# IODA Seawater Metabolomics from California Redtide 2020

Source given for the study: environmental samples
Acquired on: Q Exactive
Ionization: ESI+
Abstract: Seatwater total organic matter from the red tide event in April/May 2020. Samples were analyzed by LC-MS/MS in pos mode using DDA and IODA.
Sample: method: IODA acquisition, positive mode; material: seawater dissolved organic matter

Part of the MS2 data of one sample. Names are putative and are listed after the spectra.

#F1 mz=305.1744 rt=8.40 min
* 305.1740  1.00 C18H25O4+ (precursor)
* 287.1641  0.49 C18H23O3+ (H2O lost)
* 129.0184  0.49 C5H5O4+ (C13H20 lost)
* 109.0651  0.43 C7H9O+ (C11H16O3 lost)
* 247.1328  0.28 C15H19O3+ (C3H6O lost)
* 93.0704  0.28 C7H9+
* 81.0705  0.28 C6H9+
* 107.0860  0.28 C8H11+ (C10H14O4 lost)
* 123.0807  0.27 C8H11O+ (C10H14O3 lost)
* 79.0549  0.26 C6H7+
* 121.1015  0.24
* 133.1013  0.24
* 91.0547  0.23 C7H7+
* 119.0858  0.23 C9H11+ (C9H14O4 lost)
* 145.1011  0.22
* 269.1537  0.22 C18H21O2+ (2 H2O lost)
* 105.0703  0.22 C8H9+
* 131.0857  0.21 C10H11+ (C8H14O4 lost)
* 95.0860  0.21 C7H11+
* 135.0806  0.20 C9H11O+ (C9H14O3 lost)
* 143.0856  0.20 C11H11+ (C7H14O4 lost)
* 109.1016  0.20 C8H13+ (C10H12O4 lost)
* 121.0651  0.20 C8H9O+ (C10H16O3 lost)
* 159.1167  0.19 C12H15+ (C6H10O4 lost)
* 171.1169  0.19 C13H15+ (C5H10O4 lost)
* 157.1012  0.18 C12H13+ (C6H12O4 lost)
* 117.0702  0.17 C9H9+ (C9H16O4 lost)
* 259.1693  0.17 C17H23O2+ (CH2O2 lost)
* 227.1427  0.17 C16H19O+ (C2H6O3 lost)
* 95.0496  0.17 C6H7O+
* 161.0960  0.16 C11H13O+ (C7H12O3 lost)
* 185.0809  0.16 C9H13O4+ (C9H12 lost)
* 245.1536  0.16 C16H21O2+ (C2H4O2 lost)
* 149.0963  0.16 C10H13O+ (C8H12O3 lost)
* 129.0701  0.16 C10H9+ (C8H16O4 lost)
* 169.0861  0.16 C9H13O3+ (C9H12O lost)
#F2 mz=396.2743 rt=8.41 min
* 131.0856  1.00 C10H11+
* 91.0547  0.94 C7H7+
* 117.0701  0.89 C9H9+
* 169.1011  0.86 C13H13+
* 145.1012  0.75
* 93.0704  0.69 C7H9+
* 143.0856  0.68 C11H11+
* 119.0858  0.64 C9H11+
* 105.0703  0.61 C8H9+
* 129.0700  0.58 C10H9+
* 81.0705  0.55 C6H9+
* 79.0548  0.53 C6H7+
* 141.0699  0.53 C11H9+
* 159.1168  0.48 C12H15+
* 157.1012  0.42 C12H13+
* 187.1118  0.40 C13H15O+
* 133.1012  0.39
* 171.1168  0.38 C13H15+
* 95.0860  0.37 C7H11+
* 183.1168  0.36 C14H15+
* 107.0859  0.35 C8H11+
* 181.1011  0.33 C14H13+
* 147.0804  0.33 C10H11O+
* 185.1325  0.32 C14H17+
* 209.1325  0.32 C16H17+ (C6H21NO5 lost)
* 155.0855  0.29 C12H11+
* 121.1013  0.26
* 135.0805  0.25 C9H11O+
* 195.1168  0.25 C15H15+
* 97.0652  0.25 C6H9O+
* 205.1219  0.25 C13H17O2+ (C9H21NO3 lost)
* 159.0805  0.24 C11H11O+
* 109.0652  0.23 C7H9O+
* 167.0854  0.22 C13H11+
* 161.0960  0.21 C11H13O+
* 147.1169  0.21 C11H15+
#F3 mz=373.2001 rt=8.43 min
* 373.1994  1.00 C22H29O5+ (precursor)
* 91.0547  0.21 C7H7+
* 93.0704  0.21 C7H9+
* 257.1172  0.20
* 109.0651  0.20 C7H9O+
* 79.0548  0.18 C6H7+
* 105.0703  0.17 C8H9+
* 135.0805  0.16 C9H11O+
* 147.0805  0.15 C10H11O+
* 81.0705  0.15 C6H9+
* 119.0857  0.15 C9H11+
* 131.0856  0.15 C10H11+
* 355.1907  0.14
* 117.0701  0.14 C9H9+
* 95.0496  0.14 C6H7O+
* 129.0699  0.14 C10H9+
* 107.0495  0.13 C7H7O+
* 107.0860  0.13 C8H11+
* 95.0859  0.12 C7H11+
* 145.1012  0.12
* 157.1013  0.11 C12H13+
* 123.0809  0.11 C8H11O+
* 133.1011  0.10
* 133.0648  0.10 C9H9O+
* 149.0963  0.10 C10H13O+
* 121.0649  0.10 C8H9O+
* 161.0963  0.10 C11H13O+
* 159.0808  0.10 C11H11O+
* 121.1014  0.10
* 143.0854  0.10 C11H11+
* 173.0961  0.09 C12H13O+
* 109.1015  0.08
* 159.1167  0.08 C12H15+
* 163.0751  0.08 C10H11O2+
* 145.0650  0.08 C10H9O+
* 155.0852  0.08 C12H11+
#F4 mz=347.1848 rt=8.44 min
* 191.0703  1.00 C11H11O3+ (C9H16O2 lost)
* 149.0598  0.92 C9H9O2+ (C11H18O3 lost)
* 329.1746  0.89 C20H25O4+ (H2O lost)
* 347.1842  0.81 C20H27O5+ (precursor)
* 273.1121  0.57 C16H17O4+ (C4H10O lost)
* 219.0652  0.51 C12H11O4+ (C8H16O lost)
* 231.1015  0.34 C14H15O3+ (C6H12O2 lost)
* 255.1015  0.29
* 109.1015  0.29 C8H13+
* 287.1637  0.29 C18H23O3+ (C2H4O2 lost)
* 101.0601  0.28 C5H9O2+
* 138.1040  0.25
* 311.1641  0.24 C20H23O3+ (2 H2O lost)
* 115.0756  0.23 C6H11O2+
* 163.0753  0.23 C10H11O2+ (C10H16O3 lost)
* 227.1066  0.21 C15H15O2+ (C5H12O3 lost)
* 157.1012  0.21 C12H13+ (C8H14O5 lost)
* 119.0858  0.19 C9H11+
* 203.1065  0.18 C13H15O2+ (C7H12O3 lost)
* 93.0703  0.18 C7H9+
* 97.0653  0.17 C6H9O+
* 283.1689  0.17 C19H23O2+ (CH2O2 + H2O lost)
* 105.0703  0.17 C8H9+
* 81.0705  0.16 C6H9+
* 131.0856  0.16 C10H11+
* 175.0756  0.16 C11H11O2+ (C9H16O3 lost)
* 133.1013  0.15
* 135.0804  0.15 C9H11O+
* 145.1012  0.15
* 209.0802  0.15 C11H13O4+ (C9H14O lost)
* 91.0547  0.15 C7H7+
* 83.0498  0.14 C5H7O+
* 121.0650  0.14 C8H9O+
* 79.0549  0.13 C6H7+
* 301.1805  0.13 C19H25O3+ (CH2O2 lost)
* 95.0496  0.13 C6H7O+
#F5 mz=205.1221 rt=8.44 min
* 205.1223  1.00 C13H17O2+ (precursor)
* 145.1012  0.23
* 187.1118  0.16 C13H15O+ (H2O lost)
* 159.1168  0.13 C12H15+ (CH2O2 lost)
* 85.0290  0.13 C4H5O2+ (C9H12 lost)
* 149.0598  0.11 C9H9O2+ (C4H8 lost)
* 159.0806  0.09 C11H11O+ (C2H6O lost)
* 131.0857  0.09 C10H11+ (C3H6O2 lost)
* 163.1118  0.08 C11H15O+ (C2H2O lost)
* 117.0702  0.08 C9H9+ (C4H8O2 lost)
* 161.0961  0.08 C11H13O+ (C2H4O lost)
* 121.0650  0.07 C8H9O+ (C5H8O lost)
* 119.0858  0.07 C9H11+ (C4H6O2 lost)
* 91.0548  0.06 C7H7+ (C6H10O2 lost)
* 121.1015  0.06
* 177.1274  0.06 C12H17O+ (CO lost)
* 105.0703  0.05 C8H9+ (C5H8O2 lost)
* 169.1012  0.05 C13H13+ (2 H2O lost)
* 107.0858  0.05 C8H11+ (C5H6O2 lost)
* 163.0754  0.05 C10H11O2+ (C3H6 lost)
* 147.0804  0.05 C10H11O+ (C3H6O lost)
* 135.0806  0.04 C9H11O+ (C4H6O lost)
* 145.0650  0.04 C10H9O+ (C3H8O lost)
* 109.0650  0.04 C7H9O+ (C6H8O lost)
* 81.0706  0.03 C6H9+ (C7H8O2 lost)
* 93.0705  0.03 C7H9+ (C6H8O2 lost)
* 79.0550  0.03 C6H7+ (C7H10O2 lost)
* 135.1168  0.03 C10H15+ (C3H2O2 lost)
* 133.1014  0.03
* 141.0700  0.03 C11H9+ (C2H8O2 lost)
* 177.0911  0.02 C11H13O2+ (C2H4 lost)
* 95.0497  0.02 C6H7O+ (C7H10O lost)
* 123.0809  0.02 C8H11O+ (C5H6O lost)
* 172.0883  0.02 C12H12O+•
* 187.0764  0.02
* 143.0856  0.02 C11H11+ (C2H6O2 lost)
#F6 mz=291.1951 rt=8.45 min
* 151.0754  1.00 C9H11O2+ (C9H16O lost)
* 207.1379  0.75 C13H19O2+ (C5H8O lost)
* 291.1953  0.65 C18H27O3+ (precursor)
* 111.0808  0.54 C7H11O+ (C11H16O2 lost)
* 189.1275  0.36 C13H17O+ (C5H10O2 lost)
* 273.1848  0.25 C18H25O2+ (H2O lost)
* 123.0807  0.23 C8H11O+ (C10H16O2 lost)
* 95.0860  0.19 C7H11+ (C11H16O3 lost)
* 231.1376  0.18 C15H19O2+ (C3H8O lost)
* 119.0857  0.18 C9H11+ (C9H16O3 lost)
* 109.0652  0.17 C7H9O+ (C11H18O2 lost)
* 133.1013  0.17
* 107.0860  0.17 C8H11+ (C10H16O3 lost)
* 93.0705  0.17 C7H9+ (C11H18O3 lost)
* 135.0804  0.16 C9H11O+ (C9H16O2 lost)
* 81.0705  0.16 C6H9+
* 149.0963  0.16 C10H13O+ (C8H14O2 lost)
* 157.1012  0.15 C12H13+ (C6H14O3 lost)
* 197.1173  0.15 C11H17O3+ (C7H10 lost)
* 233.1534  0.14 C15H21O2+ (C3H6O lost)
* 105.0703  0.14 C8H9+ (C10H18O3 lost)
* 121.1014  0.13
* 171.1168  0.13 C13H15+ (C5H12O3 lost)
* 161.0963  0.13 C11H13O+ (C7H14O2 lost)
* 147.1169  0.13 C11H15+ (C7H12O3 lost)
* 273.1487  0.13
* 131.0856  0.13 C10H11+ (C8H16O3 lost)
* 145.1013  0.13
* 179.1070  0.11 C11H15O2+ (C7H12O lost)
* 95.0496  0.11 C6H7O+ (C12H20O2 lost)
* 91.0547  0.11 C7H7+
* 175.1117  0.11 C12H15O+ (C6H12O2 lost)
* 109.1014  0.11 C8H13+ (C10H14O3 lost)
* 159.1170  0.11 C12H15+ (C6H12O3 lost)
* 217.1220  0.11 C14H17O2+ (C4H10O lost)
* 163.1117  0.10 C11H15O+ (C7H12O2 lost)
#F7 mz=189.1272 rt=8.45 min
* 189.1274  1.00 C13H17O+ (precursor)
* 133.1013  0.18
* 174.1040  0.18 C12H14O+•
* 119.0858  0.14 C9H11+ (C4H6O lost)
* 171.1168  0.11 C13H15+ (H2O lost)
* 161.1324  0.10 C12H17+ (CO lost)
* 161.0962  0.09 C11H13O+ (C2H4 lost)
* 147.0805  0.09 C10H11O+ (C3H6 lost)
* 143.0856  0.09 C11H11+ (C2H6O lost)
* 105.0702  0.09 C8H9+ (C5H8O lost)
* 147.1169  0.08 C11H15+ (C2H2O lost)
* 145.1012  0.07
* 156.0934  0.05 C12H12+•
* 91.0548  0.05 C7H7+ (C6H10O lost)
* 129.0701  0.05 C10H9+ (C3H8O lost)
* 128.0623  0.04 C10H8+•
* 131.0853  0.04 C10H11+ (C3H6O lost)
* 133.0651  0.03 C9H9O+ (C4H8 lost)
* 159.0803  0.03 C11H11O+ (C2H6 lost)
* 187.1119  0.03
* 171.0806  0.03
* 117.0702  0.03 C9H9+ (C4H8O lost)
* 79.0549  0.02 C6H7+ (C7H10O lost)
* 107.0858  0.02 C8H11+ (C5H6O lost)
* 145.0647  0.02 C10H9O+ (C3H8 lost)
* 159.1169  0.02 C12H15+ (CH2O lost)
* 93.0705  0.02 C7H9+ (C6H8O lost)
* 107.0498  0.02 C7H7O+ (C6H10 lost)
* 95.0496  0.02 C6H7O+ (C7H10 lost)
* 160.0884  0.02
* 115.0545  0.02 C9H7+ (C4H10O lost)
* 81.0704  0.02 C6H9+ (C7H8O lost)
* 135.0806  0.02 C9H11O+ (C4H6 lost)
* 121.0650  0.02 C8H9O+ (C5H8 lost)
* 109.0651  0.02 C7H9O+ (C6H8 lost)
* 161.0596  0.01
#F8 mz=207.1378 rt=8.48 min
* 85.0289  1.00 C4H5O2+ (C9H14 lost)
* 123.1170  0.63 C9H15+ (C4H4O2 lost)
* 207.1379  0.35 C13H19O2+ (precursor)
* 81.0704  0.05 C6H9+ (C7H10O2 lost)
* 189.1273  0.04 C13H17O+ (H2O lost)
* 147.1168  0.04
* 119.0857  0.03
* 151.0753  0.03
* 109.1015  0.02
* 149.0962  0.02
* 171.1167  0.02
* 105.0702  0.02
* 147.0804  0.02
#F9 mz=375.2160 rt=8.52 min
* 375.2155  1.00 C22H31O5+ (precursor)
* 105.0703  0.36 C8H9+
* 81.0704  0.36 C6H9+
* 109.0651  0.35 C7H9O+
* 91.0547  0.32 C7H7+
* 79.0548  0.31 C6H7+
* 119.0857  0.31 C9H11+
* 93.0703  0.30 C7H9+
* 131.0857  0.30 C10H11+
* 107.0494  0.29 C7H7O+
* 129.0700  0.27 C10H9+
* 135.0805  0.24 C9H11O+
* 95.0496  0.24 C6H7O+
* 145.1012  0.23
* 357.2062  0.23 C22H29O4+ (H2O lost)
* 107.0858  0.23 C8H11+
* 117.0701  0.23 C9H9+
* 133.1012  0.23
* 143.0854  0.22 C11H11+
* 121.0650  0.21 C8H9O+
* 95.0861  0.21 C7H11+
* 147.0804  0.20 C10H11O+
* 157.1010  0.19 C12H13+
* 339.1961  0.19 C22H27O3+ (2 H2O lost)
* 161.0962  0.18 C11H13O+
* 133.0650  0.18 C9H9O+
* 149.0959  0.18 C10H13O+
* 159.0804  0.17 C11H11O+
* 173.0962  0.17 C12H13O+
* 169.1010  0.17 C13H13+
* 123.0807  0.16 C8H11O+
* 83.0497  0.15 C5H7O+
* 97.0653  0.15 C6H9O+
* 159.1168  0.15 C12H15+
* 145.0649  0.15 C10H9O+
* 121.1013  0.15
#F10 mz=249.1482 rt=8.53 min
* 189.1274  1.00 C13H17O+ (C2H4O2 lost)
* 171.1168  0.99 C13H15+ (C2H6O3 lost)
* 131.0856  0.70 C10H11+ (C5H10O3 lost)
* 249.1480  0.70 C15H21O3+ (precursor)
* 119.0857  0.58 C9H11+ (C6H10O3 lost)
* 105.0702  0.50 C8H9+ (C7H12O3 lost)
* 129.0700  0.50 C10H9+ (C5H12O3 lost)
* 93.0704  0.48 C7H9+ (C8H12O3 lost)
* 231.1378  0.48 C15H19O2+ (H2O lost)
* 145.1012  0.48
* 143.0856  0.44 C11H11+ (C4H10O3 lost)
* 173.0962  0.43 C12H13O+ (C3H8O2 lost)
* 95.0496  0.43 C6H7O+ (C9H14O2 lost)
* 91.0548  0.42 C7H7+ (C8H14O3 lost)
* 147.0805  0.33 C10H11O+ (C5H10O2 lost)
* 79.0548  0.30 C6H7+ (C9H14O3 lost)
* 135.0805  0.30 C9H11O+ (C6H10O2 lost)
* 81.0705  0.29 C6H9+ (C9H12O3 lost)
* 123.0806  0.28 C8H11O+ (C7H10O2 lost)
* 165.0910  0.28 C10H13O2+ (C5H8O lost)
* 121.0650  0.28 C8H9O+ (C7H12O2 lost)
* 109.0651  0.27 C7H9O+ (C8H12O2 lost)
* 191.1064  0.26 C12H15O2+ (C3H6O lost)
* 117.0701  0.26 C9H9+ (C6H12O3 lost)
* 107.0858  0.25 C8H11+ (C7H10O3 lost)
* 213.1273  0.25 C15H17O+ (2 H2O lost)
* 185.1325  0.25 C14H17+ (CH2O2 + H2O lost)
* 203.1432  0.24 C14H19O+ (CH2O2 lost)
* 147.1168  0.23 C11H15+ (C4H6O3 lost)
* 133.1012  0.23
* 121.1014  0.21
* 133.0649  0.21 C9H9O+ (C6H12O2 lost)
* 161.1325  0.19 C12H17+ (C3H4O3 lost)
* 83.0498  0.18 C5H7O+ (C10H14O2 lost)
* 149.0961  0.17 C10H13O+ (C5H8O2 lost)
* 155.0853  0.16 C12H11+ (C3H10O3 lost)
#F11 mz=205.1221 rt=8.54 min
* 205.1222  1.00 C13H17O2+ (precursor)
* 149.0597  0.16 C9H9O2+ (C4H8 lost)
* 145.1012  0.15
* 163.1117  0.13 C11H15O+ (C2H2O lost)
* 159.1168  0.11 C12H15+ (CH2O2 lost)
* 187.1116  0.10 C13H15O+ (H2O lost)
* 85.0289  0.10 C4H5O2+ (C9H12 lost)
* 161.0960  0.08 C11H13O+ (C2H4O lost)
* 177.1274  0.06 C12H17O+ (CO lost)
* 131.0856  0.05 C10H11+ (C3H6O2 lost)
* 159.0805  0.05 C11H11O+ (C2H6O lost)
* 163.0753  0.04 C10H11O2+ (C3H6 lost)
* 135.0804  0.04 C9H11O+ (C4H6O lost)
* 105.0703  0.04 C8H9+ (C5H8O2 lost)
* 147.0803  0.03 C10H11O+ (C3H6O lost)
* 172.0884  0.03 C12H12O+•
* 119.0857  0.03 C9H11+ (C4H6O2 lost)
* 121.1013  0.03
* 117.0701  0.03 C9H9+ (C4H8O2 lost)
* 91.0546  0.03 C7H7+ (C6H10O2 lost)
* 121.0650  0.03 C8H9O+ (C5H8O lost)
* 175.1117  0.02 C12H15O+ (CH2O lost)
* 107.0858  0.02 C8H11+ (C5H6O2 lost)
* 133.1011  0.02
* 135.1168  0.02 C10H15+ (C3H2O2 lost)
* 109.0652  0.02 C7H9O+ (C6H8O lost)
* 145.0648  0.02 C10H9O+ (C3H8O lost)
* 169.1010  0.02 C13H13+ (2 H2O lost)
* 93.0703  0.02 C7H9+ (C6H8O2 lost)
* 123.0806  0.02 C8H11O+ (C5H6O lost)
* 143.0855  0.02 C11H11+ (C2H6O2 lost)
* 95.0495  0.01 C6H7O+ (C7H10O lost)
* 149.0962  0.01 C10H13O+ (C3H4O lost)
* 144.0934  0.01
* 81.0706  0.01 C6H9+ (C7H8O2 lost)
* 129.0699  0.01 C10H9+ (C3H8O2 lost)
#F12 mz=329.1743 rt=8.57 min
* 329.1735  1.00 C20H25O4+ (precursor)
* 311.1645  0.33 C20H23O3+ (H2O lost)
* 265.1585  0.32 C19H21O+ (CH2O2 + H2O lost)
* 81.0705  0.29 C6H9+
* 283.1694  0.27
* 119.0858  0.26 C9H11+
* 95.0860  0.23 C7H11+
* 293.1524  0.22
* 223.1481  0.20
* 105.0703  0.19 C8H9+
* 107.0859  0.18 C8H11+
* 85.0654  0.18
* 157.1011  0.18 C12H13+ (C8H12O4 lost)
* 93.0704  0.18 C7H9+
* 109.0651  0.17
* 121.0650  0.17 C8H9O+
* 145.1010  0.17
* 159.0806  0.17 C11H11O+ (C9H14O3 lost)
* 109.1014  0.16 C8H13+
* 133.1013  0.15
* 91.0548  0.15 C7H7+
* 183.1166  0.15 C14H15+ (C6H10O4 lost)
* 269.1540  0.15
* 131.0857  0.15 C10H11+ (C10H14O4 lost)
* 143.0856  0.14 C11H11+ (C9H14O4 lost)
* 135.0806  0.14 C9H11O+ (C11H14O3 lost)
* 79.0548  0.13 C6H7+
* 171.1168  0.13 C13H15+ (C7H10O4 lost)
* 95.0497  0.13 C6H7O+
* 97.0654  0.13
* 161.0964  0.13 C11H13O+ (C9H12O3 lost)
* 173.0963  0.13 C12H13O+ (C8H12O3 lost)
* 123.0806  0.13
* 195.1170  0.12 C15H15+ (C5H10O4 lost)
* 121.1015  0.12
* 199.1125  0.11
#F13 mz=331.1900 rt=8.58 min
* 331.1893  1.00 C20H27O4+ (precursor)
* 149.0962  0.41 C10H13O+ (C10H14O3 lost)
* 313.1799  0.35
* 107.0859  0.27 C8H11+
* 93.0703  0.27 C7H9+
* 131.0856  0.26 C10H11+
* 109.0652  0.24 C7H9O+
* 119.0857  0.23 C9H11+
* 81.0705  0.23 C6H9+
* 161.0960  0.22 C11H13O+ (C9H14O3 lost)
* 105.0703  0.21 C8H9+
* 91.0547  0.20 C7H7+
* 121.1014  0.20
* 129.0701  0.19 C10H9+
* 145.1011  0.19
* 121.0651  0.18 C8H9O+
* 147.0804  0.18 C10H11O+ (C10H16O3 lost)
* 143.0856  0.18 C11H11+ (C9H16O4 lost)
* 135.0805  0.18 C9H11O+ (C11H16O3 lost)
* 95.0860  0.18 C7H11+
* 79.0548  0.17 C6H7+
* 117.0702  0.17 C9H9+
* 211.1122  0.16 C15H15O+ (C5H12O3 lost)
* 159.0805  0.16 C11H11O+ (C9H16O3 lost)
* 171.1168  0.15 C13H15+ (C7H12O4 lost)
* 295.1698  0.15
* 133.1011  0.14
* 157.1012  0.14 C12H13+ (C8H14O4 lost)
* 183.1165  0.14 C14H15+ (C6H12O4 lost)
* 123.0808  0.14 C8H11O+
* 95.0496  0.14 C6H7O+
* 109.1015  0.14 C8H13+
* 155.0852  0.13 C12H11+ (C8H16O4 lost)
* 173.0961  0.13 C12H13O+ (C8H14O3 lost)
* 145.0648  0.12 C10H9O+ (C10H18O3 lost)
* 107.0496  0.12 C7H7O+
#F14 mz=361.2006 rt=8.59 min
* 173.0962  1.00 C12H13O+ (C9H16O4 lost)
* 361.1995  0.53 C21H29O5+ (precursor)
* 343.1908  0.36 C21H27O4+ (H2O lost)
* 93.0704  0.29 C7H9+
* 145.1013  0.29
* 91.0548  0.28 C7H7+
* 105.0703  0.26 C8H9+
* 269.1536  0.25
* 107.0496  0.24 C7H7O+
* 131.0857  0.23 C10H11+
* 119.0858  0.23 C9H11+
* 107.0859  0.22 C8H11+
* 81.0705  0.21 C6H9+
* 133.1013  0.20
* 121.0650  0.20 C8H9O+
* 79.0549  0.19 C6H7+
* 117.0702  0.18 C9H9+
* 147.0804  0.17 C10H11O+
* 157.1012  0.17 C12H13+
* 161.0961  0.17 C11H13O+
* 143.0855  0.17 C11H11+
* 129.0700  0.16 C10H9+
* 109.0652  0.16 C7H9O+
* 149.0961  0.15 C10H13O+
* 145.0651  0.15 C10H9O+
* 95.0496  0.15 C6H7O+
* 135.0805  0.14
* 183.1170  0.14 C14H15+ (C7H14O5 lost)
* 251.1433  0.13
* 133.0649  0.13 C9H9O+
* 185.0962  0.13 C13H13O+ (C8H16O4 lost)
* 155.0857  0.12 C12H11+
* 95.0861  0.12 C7H11+
* 325.2146  0.12
* 169.1014  0.12
* 175.1115  0.11
#F15 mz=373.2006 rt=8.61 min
* 373.1994  1.00 C22H29O5+ (precursor)
* 81.0705  0.32 C6H9+
* 91.0547  0.31 C7H7+
* 105.0703  0.29 C8H9+
* 93.0704  0.27 C7H9+
* 79.0548  0.27 C6H7+
* 109.0650  0.26 C7H9O+
* 131.0856  0.24 C10H11+
* 145.1013  0.24
* 107.0859  0.22 C8H11+
* 117.0702  0.22 C9H9+
* 107.0495  0.22 C7H7O+
* 95.0496  0.21 C6H7O+
* 119.0857  0.21 C9H11+
* 355.1902  0.20
* 143.0856  0.20 C11H11+
* 135.0804  0.20 C9H11O+
* 147.0803  0.19 C10H11O+
* 133.1012  0.19
* 129.0700  0.18 C10H9+
* 133.0648  0.18 C9H9O+
* 95.0861  0.18 C7H11+
* 159.0803  0.18 C11H11O+
* 123.0809  0.16 C8H11O+
* 169.1009  0.16 C13H13+
* 161.0961  0.15 C11H13O+
* 137.0961  0.15
* 157.1012  0.15 C12H13+
* 187.1118  0.15 C13H15O+ (C9H14O4 lost)
* 109.1016  0.15
* 183.1171  0.14 C14H15+ (C8H14O5 lost)
* 121.0652  0.14 C8H9O+
* 121.1015  0.14
* 159.1168  0.13 C12H15+
* 155.0854  0.13 C12H11+
* 171.1166  0.13 C13H15+
#F16 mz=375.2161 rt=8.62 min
* 375.2150  1.00 C22H31O5+ (precursor)
* 109.0652  0.34 C7H9O+
* 81.0705  0.34 C6H9+
* 91.0547  0.32 C7H7+
* 93.0704  0.32 C7H9+
* 105.0703  0.30 C8H9+
* 131.0858  0.25 C10H11+
* 119.0856  0.25 C9H11+
* 117.0702  0.24 C9H9+
* 79.0549  0.24 C6H7+
* 147.0805  0.23 C10H11O+
* 129.0701  0.23 C10H9+
* 95.0861  0.22 C7H11+
* 107.0496  0.22 C7H7O+
* 107.0859  0.20 C8H11+
* 135.0806  0.20 C9H11O+
* 145.1013  0.20
* 95.0496  0.20 C6H7O+
* 157.1011  0.19 C12H13+
* 133.1013  0.19
* 149.0961  0.19 C10H13O+
* 169.1012  0.18 C13H13+
* 109.1016  0.18 C8H13+
* 357.2057  0.18 C22H29O4+ (H2O lost)
* 121.0650  0.18 C8H9O+
* 143.0857  0.17 C11H11+
* 121.1015  0.17
* 133.0648  0.15 C9H9O+
* 339.1960  0.15 C22H27O3+ (2 H2O lost)
* 159.0807  0.15 C11H11O+
* 123.0807  0.15 C8H11O+
* 97.0653  0.14 C6H9O+
* 155.0856  0.14 C12H11+
* 161.0959  0.14 C11H13O+
* 183.1168  0.13 C14H15+ (C8H16O5 lost)
* 83.0497  0.13 C5H7O+
#F17 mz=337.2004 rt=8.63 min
* 121.1014  1.00
* 151.0754  0.86 C9H11O2+ (C10H18O3 lost)
* 97.0289  0.84 C5H5O2+
* 337.1993  0.80 C19H29O5+ (precursor)
* 193.1222  0.60 C12H17O2+ (C7H12O3 lost)
* 95.0860  0.44 C7H11+
* 81.0705  0.44 C6H9+
* 123.0806  0.44 C8H11O+
* 93.0704  0.39 C7H9+
* 107.0859  0.39 C8H11+
* 109.0651  0.38 C7H9O+
* 105.0702  0.36 C8H9+
* 145.1012  0.35
* 119.0857  0.30 C9H11+
* 109.1015  0.29 C8H13+
* 131.0856  0.28 C10H11+
* 79.0548  0.27 C6H7+
* 133.1010  0.27
* 91.0547  0.27 C7H7+
* 159.1168  0.27 C12H15+ (C7H14O5 lost)
* 137.0597  0.26 C8H9O2+
* 149.0962  0.25 C10H13O+ (C9H16O4 lost)
* 161.1323  0.25 C12H17+ (C7H12O5 lost)
* 319.1896  0.25 C19H27O4+ (H2O lost)
* 135.0807  0.23 C9H11O+
* 135.1169  0.23 C10H15+
* 305.1744  0.23 C18H25O4+ (CH4O lost)
* 175.1116  0.23 C12H15O+ (C7H14O4 lost)
* 95.0495  0.22 C6H7O+
* 301.2159  0.21
* 171.1168  0.20 C13H15+ (C6H14O5 lost)
* 111.0809  0.20 C7H11O+
* 157.1012  0.19 C12H13+ (C7H16O5 lost)
* 147.0802  0.18 C10H11O+ (C9H18O4 lost)
* 161.0959  0.18 C11H13O+ (C8H16O4 lost)
* 107.0495  0.18 C7H7O+
#F18 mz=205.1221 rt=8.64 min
* 205.1223  1.00 C13H17O2+ (precursor)
* 163.1117  0.14 C11H15O+ (C2H2O lost)
* 159.1168  0.12 C12H15+ (CH2O2 lost)
* 145.1012  0.12
* 187.1117  0.08 C13H15O+ (H2O lost)
* 161.0960  0.08 C11H13O+ (C2H4O lost)
* 149.0598  0.06 C9H9O2+ (C4H8 lost)
* 177.1273  0.06 C12H17O+ (CO lost)
* 131.0857  0.06 C10H11+ (C3H6O2 lost)
* 163.0755  0.06 C10H11O2+ (C3H6 lost)
* 85.0290  0.06 C4H5O2+ (C9H12 lost)
* 135.0806  0.05 C9H11O+ (C4H6O lost)
* 119.0857  0.04 C9H11+ (C4H6O2 lost)
* 105.0702  0.04 C8H9+ (C5H8O2 lost)
* 117.0701  0.04 C9H9+ (C4H8O2 lost)
* 121.1014  0.04
* 159.0806  0.03 C11H11O+ (C2H6O lost)
* 147.0806  0.03 C10H11O+ (C3H6O lost)
* 172.0882  0.03 C12H12O+•
* 107.0859  0.03 C8H11+ (C5H6O2 lost)
* 91.0548  0.03 C7H7+ (C6H10O2 lost)
* 121.0651  0.03 C8H9O+ (C5H8O lost)
* 145.0648  0.03 C10H9O+ (C3H8O lost)
* 133.1013  0.03
* 135.1169  0.02 C10H15+ (C3H2O2 lost)
* 93.0705  0.02 C7H9+ (C6H8O2 lost)
* 95.0497  0.02 C6H7O+ (C7H10O lost)
* 109.0650  0.02 C7H9O+ (C6H8O lost)
* 175.1117  0.02 C12H15O+ (CH2O lost)
* 123.0442  0.02 C7H7O2+ (C6H10 lost)
* 149.0963  0.02 C10H13O+ (C3H4O lost)
* 81.0704  0.02 C6H9+ (C7H8O2 lost)
* 144.0932  0.02 C11H12+•
* 169.1011  0.02 C13H13+ (2 H2O lost)
* 95.0858  0.02 C7H11+ (C6H6O2 lost)
* 113.0601  0.02 C6H9O2+ (C7H8 lost)

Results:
F1 (305.1744): Composition C18H25O4+; not identified further.
F2 (396.2743): Composition C22H38NO5+; not identified further. (p = 1.00)
F3 (373.2001): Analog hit: Canrenoic acid | CC12CCC(=O)C=C1C=CC1C2CCC2(C)C1CCC2(O)CCC(=O)O | [M+H]+ | delta +13.9793 | +O -H2. Formula C22H28O5, [M+H]+. The formula is firmer than the structure.
F4 (347.1848): Composition C20H27O5+; not identified further.
F5 (205.1221): Composition C13H17O2+; not identified further. (p = 1.00)
F6 (291.1951): Composition C18H27O3+; not identified further.
F7 (189.1272): Composition C13H17O+; not identified further.
F8 (207.1378): Composition C13H19O2+; not identified further. (p = 1.00)
F9 (375.2160): Composition C22H31O5+; not identified further.
F10 (249.1482): Composition C15H21O3+; not identified further.
F11 (205.1221): Composition C13H17O2+; not identified further.
F12 (329.1743): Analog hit: 5-[2-(furan-3-yl)ethyl]-8a-(hydroxymethyl)-5,6-dimethyl-3,4,4a,6,7,8-hexahydronaphthalene-1-carboxylic acid | CC1CCC2(CO)C(C(=O)O)=CCCC2C1(C)CCc1ccoc1 | [M+H]+ | delta -4.0313 | -H4. That gives C20H24O4 ([M+H]+). Treat the relationship as a lead only.
F13 (331.1900): Level 3: related to the [M+H]+ ion of 4-Androsten-11beta-ol-3,17-dione, CC12CC(O)C3C(CCC4=CC(=O)CCC43C)C1CCC2=O, with +CO (+27.9949 Da). Ion C20H27O4+, neutral C20H26O4. The formula is firmer than the structure.
F14 (361.2006): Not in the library, but it fragments like Bufarenogin (CC12CCC(O)CC1CCC1C2C(=O)C(O)C2(C)C(c3ccc(=O)oc3)CCC12O) offset by -56.0262 = -C3H4O. Likely C21H28O5, observed as [M+H]+. Treat the relationship as a lead only.
F15 (373.2006): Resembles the [M+H]+ spectrum of Canrenoic acid (CC12CCC(=O)C=C1C=CC1C2CCC2(C)C1CCC2(O)CCC(=O)O, m/z 359.2217); the precursor differs by +O -H2. Likely C22H28O5, observed as [M+H]+. Treat the relationship as a lead only.
F16 (375.2161): Composition C22H31O5+; not identified further.
F17 (337.2004): Ion C19H29O5+, likely [M+H]+ of C19H28O5; structure open. (p = 0.84)
F18 (205.1221): Composition C13H17O2+; not identified further.
